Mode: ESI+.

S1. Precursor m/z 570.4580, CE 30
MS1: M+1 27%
* 133.0857  100 "C6H13O3+"
* 89.0590  73 "C4H9O2+"
* 177.1125  45 "C8H17O4+"
* 518.5210  16
* 389.4665  15
* 240.8743  14
Assignment: Likely formula C29H60O9 ([M+NH4]+, ion C29H64NO9+). Class: Organooxygen compounds. RT 963 s.
Structure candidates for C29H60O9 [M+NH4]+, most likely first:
  0.26 CCCCCCCCCCCC(C)OCCOCCOCCOCCOCCOCCOCCOCCO
  0.14 CCCCCCCCCCCCCOCCOCCOCCOCCOCCOCCOCCOCCO
  0.04 CCCCCCCCCCC(CC)OCCOCCOCCOCCOCCOCCOCCOCCO (in silico)
  0.03 CCCCCCC(CCCCCC)OCCOCCOCCOCCOCCOCCOCCOCCO (in silico)
  0.53 something else

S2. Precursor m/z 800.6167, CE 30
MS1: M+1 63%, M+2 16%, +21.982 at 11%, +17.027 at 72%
* 184.0732  100 "C5H15NO4P+"
* 631.5638  17 "C41H75O4+ (loss of C4H12NO4P)"
* 659.5905  6
* 170.0575  4
* 800.6175  4 "C45H87NO8P+ (precursor)"
* 185.0777  3
* 109.1015  3
* 121.1018  3
* 123.1172  3
* 95.0854  3
* 283.1753  3
* 134.0146  2
Assignment: Composition C45H87NO8P+; not identified further. Class: Glycerophospholipids. RT 961 s.

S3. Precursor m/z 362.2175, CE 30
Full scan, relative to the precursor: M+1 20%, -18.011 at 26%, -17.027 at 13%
* 97.0646  100 "C6H9O+"
* 99.0435  85 "C5H7O2+"
* 101.0597  74 "C5H9O2+"
* 55.9101  70
* 113.0596  65 "C6H9O2+"
* 307.6867  56
* 95.0856  54 "C7H11+"
Assignment: Composition C17H32NO7+; not identified further. RT 961 s.
Structure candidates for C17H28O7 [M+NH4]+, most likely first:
  0.11 [6-oxo-6-(2-prop-2-enoyloxyethoxy)hexyl] 6-hydroxyhexanoate, C=CC(=O)OCCOC(=O)CCCCCOC(=O)CCCCCO
  0.04 C=CC(=O)OCCCOC(C1COC(C)(C)O1)C1COC(C)(C)O1
  0.85 something else

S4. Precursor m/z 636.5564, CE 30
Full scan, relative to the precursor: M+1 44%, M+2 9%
* 339.2894  100 "C21H39O3+"
* 337.2734  90 "C21H37O3+"
* 601.5186  85 "C39H69O4+ (loss of H2O + NH3)"
* 95.0852  21 "C7H11+"
* 81.0697  15 "C6H9+"
* 109.1010  14 "C8H13+"
* 83.0854  14 "C6H11+"
* 121.1013  11 "C9H13+"
* 123.1165  11 "C9H15+"
* 97.1014  10 "C7H13+"
* 265.2531  8 "C18H33O+"
* 602.5243  8
* 69.0697  8 "C5H9+"
* 111.1167  7 "C8H15+"
Assignment: DG 18:1_18:2, C39H70O5, [M+NH4]+; diacylglycerol by its class-specific fragments. RT 964 s.

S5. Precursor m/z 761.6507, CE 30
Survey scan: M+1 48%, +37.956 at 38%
* 184.0732  100 "C5H15NO4P+"
* 185.0767  3
* 86.0964  2
* 574.5831  1
* 124.9999  1
* 601.3244  1
* 592.5879  1
* 131.9908  1
* 217.7805  1
* 100.9266  1
Assignment: sphingomyelin; SM 38:0;O2; C43H89N2O6P; [M+H]+. RT 962 s.

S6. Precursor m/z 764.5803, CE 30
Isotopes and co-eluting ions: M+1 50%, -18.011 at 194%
* 159.1019  100 "C8H15O3+"
* 102.1275  92
* 119.0853  55 "C9H11+"
* 445.3313  48 "C28H45O4+"
* 131.0854  42 "C10H11+"
* 443.3170  40 "C31H41NO+•"
* 203.1797  39 "C15H23+"
* 133.1012  36 "C10H13+"
* 85.0648  34 "C5H9O+"
* 117.0694  31 "C9H9+"
* 201.1630  31 "C15H21+"
* 91.0541  31 "C7H7+"
* 105.0696  31 "C8H9+"
* 95.0854  31 "C7H11+"
Assignment: Composition C48H78NO6+; not identified further. Class: Glycerolipids. RT 961 s.

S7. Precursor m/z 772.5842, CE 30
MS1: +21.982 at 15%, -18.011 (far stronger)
* 184.0734  100 "C5H15NO4P+"
* 86.0963  3
* 124.9996  2
Assignment: Likely formula C43H82NO8P ([M+H]+, ion C43H83NO8P+). Class: Glycerophospholipids. RT 958 s.

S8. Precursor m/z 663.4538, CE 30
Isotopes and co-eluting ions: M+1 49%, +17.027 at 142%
* 495.2657  100 "C30H40O4P+ (loss of C12H24)"
* 551.3289  55 "C34H48O4P+ (loss of C8H16)"
* 439.2043  27
* 607.3944  18
* 496.2690  7
* 383.1434  6
* 552.3272  5
* 440.2076  4
* 551.9773  4
* 367.8654  4
* 275.7328  3
* 512.5349  3
* 507.5735  3
Assignment: Tris(2,4-di-tert-butylphenyl)phosphate, C42H63O4P, [M+H]+, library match (level 2). SMILES CC(C)(C)c1ccc(OP(=O)(Oc2ccc(C(C)(C)C)cc2C(C)(C)C)Oc2ccc(C(C)(C)C)cc2C(C)(C)C)c(C(C)(C)C)c1. Class: Organic acids and derivatives > Organic phosphoric acids and derivatives. RT 957 s.

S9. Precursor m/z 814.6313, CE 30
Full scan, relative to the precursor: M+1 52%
* 184.0734  100 "C5H15NO4P+"
* 86.0963  3
* 814.6319  2 "C46H89NO8P+ (precursor)"
* 124.9998  2
* 185.0767  1
Assignment: Likely formula C46H88NO8P ([M+H]+, ion C46H89NO8P+). Class: Glycerophospholipids. RT 959 s.

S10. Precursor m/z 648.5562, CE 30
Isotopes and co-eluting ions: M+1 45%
* 353.3053  100 "C22H41O3+"
* 335.2601  77 "C24H33N+•"
* 613.5187  46 "C40H69O4+ (loss of H2O + NH3)"
* 95.0856  24 "C7H11+"
* 107.0854  21 "C8H11+"
* 261.2238  21
* 325.2740  18 "C20H37O3+"
* 83.0858  16 "C6H11+"
* 363.2921  16
* 121.1011  15 "C9H13+"
* 423.8882  14
* 109.1012  13 "C8H13+"
* 173.9298  12
* 512.8022  12
Assignment: Composition C40H74NO5+; not identified further. Class: Glycerolipids. RT 959 s.

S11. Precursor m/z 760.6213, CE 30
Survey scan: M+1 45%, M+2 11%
* 184.0731  100 "C5H15NO4P+"
* 185.0774  17
* 186.0771  4
* 83.9413  3
* 156.8968  3
* 86.0965  3
* 594.8080  3
* 455.7414  3
* 498.4895  3
Assignment: ether phosphatidylcholine; PC O-35:1; C43H86NO7P; [M+H]+. RT 958 s.

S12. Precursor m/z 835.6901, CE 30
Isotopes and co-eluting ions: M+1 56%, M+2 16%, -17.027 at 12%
* 184.0732  100 "C5H15NO4P+"
* 104.1068  2
* 124.9998  2
* 185.0751  2
Assignment: Composition C46H96N2O8P+; not identified further. Class: Glycerophospholipids. RT 962 s.

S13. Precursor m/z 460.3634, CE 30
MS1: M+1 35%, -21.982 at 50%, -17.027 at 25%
* 159.0651  100 "C7H11O4+"
* 383.3167  70
* 88.1118  39
* 59.0604  27
Assignment: Composition C25H50NO6+; not identified further. Class: Glycerolipids. RT 960 s.

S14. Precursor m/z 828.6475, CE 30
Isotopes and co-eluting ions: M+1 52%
* 184.0734  100 "C5H15NO4P+"
* 828.6509  2 "C47H91NO8P+ (precursor)"
* 124.9997  2
* 185.0765  1
* 645.5979  1
Assignment: Best ion formula, uncertain: C47H91NO8P+. RT 962 s.

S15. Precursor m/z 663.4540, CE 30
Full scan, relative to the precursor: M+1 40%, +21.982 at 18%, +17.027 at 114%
* 495.2659  100 "C30H40O4P+ (loss of C12H24)"
* 551.3287  58 "C34H48O4P+ (loss of C8H16)"
* 607.3909  23 "C38H56O4P+ (loss of C4H8)"
* 439.2027  23 "C26H32O4P+"
* 496.2690  6
* 383.1416  5
* 552.3349  4
* 495.3595  3
* 144.0365  2
* 646.5249  2
* 608.3998  2
* 144.0506  2
* 495.1968  2
* 107.0728  2
Assignment: [M+H]+ of Tris(2,4-di-tert-butylphenyl)phosphate (C42H63O4P); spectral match. CC(C)(C)c1ccc(OP(=O)(Oc2ccc(C(C)(C)C)cc2C(C)(C)C)Oc2ccc(C(C)(C)C)cc2C(C)(C)C)c(C(C)(C)C)c1. (Organic acids and derivatives > Organic phosphoric acids and derivatives). RT 962 s.

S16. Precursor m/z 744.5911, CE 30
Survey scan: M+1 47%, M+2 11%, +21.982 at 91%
* 603.5707  100 "C40H75O3+ (loss of C2H8NO4P)"
* 97.1010  50 "C7H13+"
* 83.0854  44 "C6H11+"
* 111.1166  32 "C8H15+"
* 95.0855  14 "C7H11+"
* 604.5749  13
* 109.1009  11 "C8H13+"
* 85.1010  11 "C6H13+"
* 81.0697  11 "C6H9+"
* 125.1321  9 "C9H17+"
* 308.2958  7
* 321.3165  7
* 123.1169  6 "C9H15+"
* 135.1168  5 "C10H15+"
Assignment: Composition C42H83NO7P+; not identified further. Class: Glycerophospholipids. RT 961 s.

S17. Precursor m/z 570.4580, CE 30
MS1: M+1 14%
* 89.0597  100 "C4H9O2+"
* 133.0861  80 "C6H13O3+"
* 177.1123  25 "C8H17O4+"
* 290.2823  16
Assignment: Likely formula C29H60O9 ([M+NH4]+, ion C29H64NO9+). Class: Organooxygen compounds. RT 957 s.
Structure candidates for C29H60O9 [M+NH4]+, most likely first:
  0.26 CCCCCCCCCCCC(C)OCCOCCOCCOCCOCCOCCOCCOCCO
  0.14 CCCCCCCCCCCCCOCCOCCOCCOCCOCCOCCOCCOCCO
  0.04 CCCCCCCCCCC(CC)OCCOCCOCCOCCOCCOCCOCCOCCO (in silico)
  0.03 CCCCCCC(CCCCCC)OCCOCCOCCOCCOCCOCCOCCOCCO (in silico)
  0.53 something else

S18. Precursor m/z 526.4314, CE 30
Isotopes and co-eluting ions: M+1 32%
* 89.0596  100
* 133.0856  90
* 327.2014  36 "C14H31O8+ (loss of C13H29N)"
* 177.1113  34
* 459.4086  18
* 113.0803  16
* 338.4099  15
* 63.0226  13 "C5H3+"
Assignment: Likely formula C27H56O8 ([M+NH4]+, ion C27H60NO8+). Class: Organooxygen compounds. RT 958 s.
Structure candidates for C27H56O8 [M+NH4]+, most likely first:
  0.19 CCCCCCCCCCCCCOCCOCCOCCOCCOCCOCCOCCO
  0.10 CCCCCCCCCCCC(C)OCCOCCOCCOCCOCCOCCOCCO (in silico)
  0.71 something else

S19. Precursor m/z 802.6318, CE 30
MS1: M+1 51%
* 184.0733  100 "C5H15NO4P+"
* 86.0963  3
* 802.6330  2 "C45H89NO8P+ (precursor)"
* 185.0768  1
* 124.9999  1
Assignment: [M+H]+ of PC 37:1, C45H88NO8P. RT 959 s.

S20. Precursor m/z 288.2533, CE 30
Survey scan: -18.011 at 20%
* 106.0859  100 "C4H12NO2+ (loss of C12H22O)"
* 88.0756  72 "C4H10NO+"
* 227.2005  20 "C14H27O2+ (loss of C2H7NO)"
* 181.8338  19
* 111.0798  19 "C7H11O+ (loss of C9H23NO2)"
* 254.8781  19
* 188.2034  18
Assignment: [M+H]+ of C16H33NO3: Lauryl diethanolamide, CCCCCCCCCCCC(=O)N(CCO)CCO, or an isomer much like it. Class: Fatty Acyls. RT 958 s.
Structure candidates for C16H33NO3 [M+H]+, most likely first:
  0.15 Lauryl diethanolamide, CCCCCCCCCCCC(=O)N(CCO)CCO
  0.85 something else

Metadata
Sample origin: Caenorhabditis elegans
Acquired on: Thermo Orbitrap ID-X Tribrid
Time: day 1 adult
Medium: NGM plates with OP50, 51 mM NaCl
Material: whole worms (day 1 adults)
Genotype: wild type
Method: positive mode lipidomics, C18
Sample metadata: sample source: C.Elegans tissue
Study: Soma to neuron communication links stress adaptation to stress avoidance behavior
